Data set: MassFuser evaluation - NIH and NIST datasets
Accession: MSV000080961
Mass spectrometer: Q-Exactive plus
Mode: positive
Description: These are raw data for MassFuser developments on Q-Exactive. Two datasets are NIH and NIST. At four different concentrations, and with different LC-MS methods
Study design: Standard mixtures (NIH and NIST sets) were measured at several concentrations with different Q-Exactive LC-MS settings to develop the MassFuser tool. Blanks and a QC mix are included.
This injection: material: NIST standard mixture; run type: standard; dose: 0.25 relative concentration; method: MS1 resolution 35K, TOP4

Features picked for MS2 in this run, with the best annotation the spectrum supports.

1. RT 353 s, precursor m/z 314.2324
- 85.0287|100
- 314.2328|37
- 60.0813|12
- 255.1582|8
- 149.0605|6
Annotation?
acylcarnitine; CAR 10:1; C17H31NO4; [M+H]+.
Peaks:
60.0813 C3H10N+
85.0287 C4H5O2+
149.0605 C9H9O2+ (C8H23NO2 lost)
314.2328 C17H32NO4+ precursor

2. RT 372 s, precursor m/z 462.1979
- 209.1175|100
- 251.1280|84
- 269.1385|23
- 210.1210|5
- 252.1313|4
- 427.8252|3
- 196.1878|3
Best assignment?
Likely formula C20H28O11 ([M+NH4]+, ion C20H32NO11+).
Peaks:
209.1175 C12H17O3+
251.1280 C14H19O4+
269.1385 C14H21O5+ (C6H11NO6 lost)

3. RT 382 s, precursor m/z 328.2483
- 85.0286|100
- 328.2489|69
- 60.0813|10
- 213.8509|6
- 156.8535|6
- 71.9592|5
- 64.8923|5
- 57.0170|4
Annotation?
Composition C18H34NO4+; not identified further.
Peaks:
60.0813 C3H10N+
85.0286 C4H5O2+
328.2489 C18H34NO4+ precursor

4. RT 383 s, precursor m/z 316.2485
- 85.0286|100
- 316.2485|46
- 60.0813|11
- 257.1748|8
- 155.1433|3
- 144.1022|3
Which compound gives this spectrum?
Lipid CAR 10:0 (C17H33NO4, [M+H]+), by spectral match. The spectrum gives chain length, not branching or attachment site. Compound class: acylcarnitine.
Peaks:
60.0813 C3H10N+
85.0286 C4H5O2+
144.1022 C7H14NO2+ (C10H20O2 lost)
155.1433 C10H19O+ (C7H15NO3 lost)
257.1748 C14H25O4+ (C3H9N lost)
316.2485 C17H34NO4+ precursor

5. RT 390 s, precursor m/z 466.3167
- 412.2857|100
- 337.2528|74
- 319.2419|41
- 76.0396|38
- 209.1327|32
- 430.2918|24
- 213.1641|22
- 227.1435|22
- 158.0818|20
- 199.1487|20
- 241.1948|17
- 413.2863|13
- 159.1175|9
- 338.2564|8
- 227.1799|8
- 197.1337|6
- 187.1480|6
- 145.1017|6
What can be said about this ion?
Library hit: glycocholic acid; C26H43NO6; [M+H]+; CC(CCC(=O)NCC(=O)O)C1CCC2C3C(O)CC4CC(O)CCC4(C)C3CC(O)C12C. Class: Lipids and lipid-like molecules / Steroids and steroid derivatives.
Peaks:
76.0396 C2H6NO2+
145.1017 C11H13+
158.0818 C7H12NO3+ from *C(C)CCC(=O)NCC(=O)O
159.1175 C12H15+
187.1480 C14H19+
197.1337 C15H17+
199.1487 C15H19+
209.1327 C16H17+
213.1641 C16H21+
227.1435 C16H19O+
227.1799 C17H23+
241.1948 C18H25+
319.2419 C24H31+ (C2H13NO6 lost)
337.2528 C24H33O+ (C2H11NO5 lost)
412.2857 C26H38NO3+ (3 H2O lost)

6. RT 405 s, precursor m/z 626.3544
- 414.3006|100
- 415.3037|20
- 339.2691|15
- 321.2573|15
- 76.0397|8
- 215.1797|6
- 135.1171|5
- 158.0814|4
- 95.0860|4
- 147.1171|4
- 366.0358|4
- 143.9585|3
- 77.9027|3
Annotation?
Likely formula C32H51NO11 ([M+H]+, ion C32H52NO11+). Likely class: Steroids and steroid derivatives.
Chance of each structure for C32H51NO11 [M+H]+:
Glycochenodeoxycholic acid 3-glucuronide, CC(CCC(=O)NCC(=O)O)C1CCC2C3C(O)CC4CC(OC5OC(C(=O)O)C(O)C(O)C5O)CCC4(C)C3CCC12C (24%)
CC(CCC(=O)NCC(=O)O)C1CCC2C3CCC4CC(OC5OC(C(=O)O)C(O)C(O)C5O)CCC4(C)C3CC(O)C12C (in silico) (11%)
not listed (65%)
Peaks:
76.0397 C2H6NO2+
135.1171 C10H15+
158.0814 C7H12NO3+
215.1797 C16H23+
321.2573 C24H33+
339.2691 C24H35O+
414.3006 C26H40NO3+

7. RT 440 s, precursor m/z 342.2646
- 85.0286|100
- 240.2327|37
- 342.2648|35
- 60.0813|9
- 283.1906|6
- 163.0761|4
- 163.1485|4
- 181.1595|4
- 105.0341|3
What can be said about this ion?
Lipid: CAR 12:1 (C19H35NO4, [M+H]+).
Peaks:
60.0813 C3H10N+
85.0286 C4H5O2+
163.0761 C10H11O2+ (C9H25NO2 lost)
240.2327 C15H30NO+ (C4H6O3 lost)
283.1906 C16H27O4+ (C3H9N lost)
342.2648 C19H36NO4+ precursor

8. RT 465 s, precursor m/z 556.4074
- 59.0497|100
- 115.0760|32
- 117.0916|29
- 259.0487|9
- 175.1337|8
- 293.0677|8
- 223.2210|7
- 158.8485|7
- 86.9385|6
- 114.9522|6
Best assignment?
Likely formula C27H54O10 ([M+NH4]+, ion C27H58NO10+). Likely class: Organooxygen compounds.
Chance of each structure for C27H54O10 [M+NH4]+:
CC(O)COC(C)COC(C)COC(C)COC(C)COC(C)COC(C)COC(C)COCC1CO1 (in silico) (11%)
CC(CO)OCC(C)OCC(C)OCC(C)OCC(C)OCC(C)OCC(C)OCC(C)OCC1CO1 (in silico) (3%)
not listed (86%)
Peaks:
59.0497 C3H7O+
115.0760 C6H11O2+
117.0916 C6H13O2+
175.1337 C9H19O3+
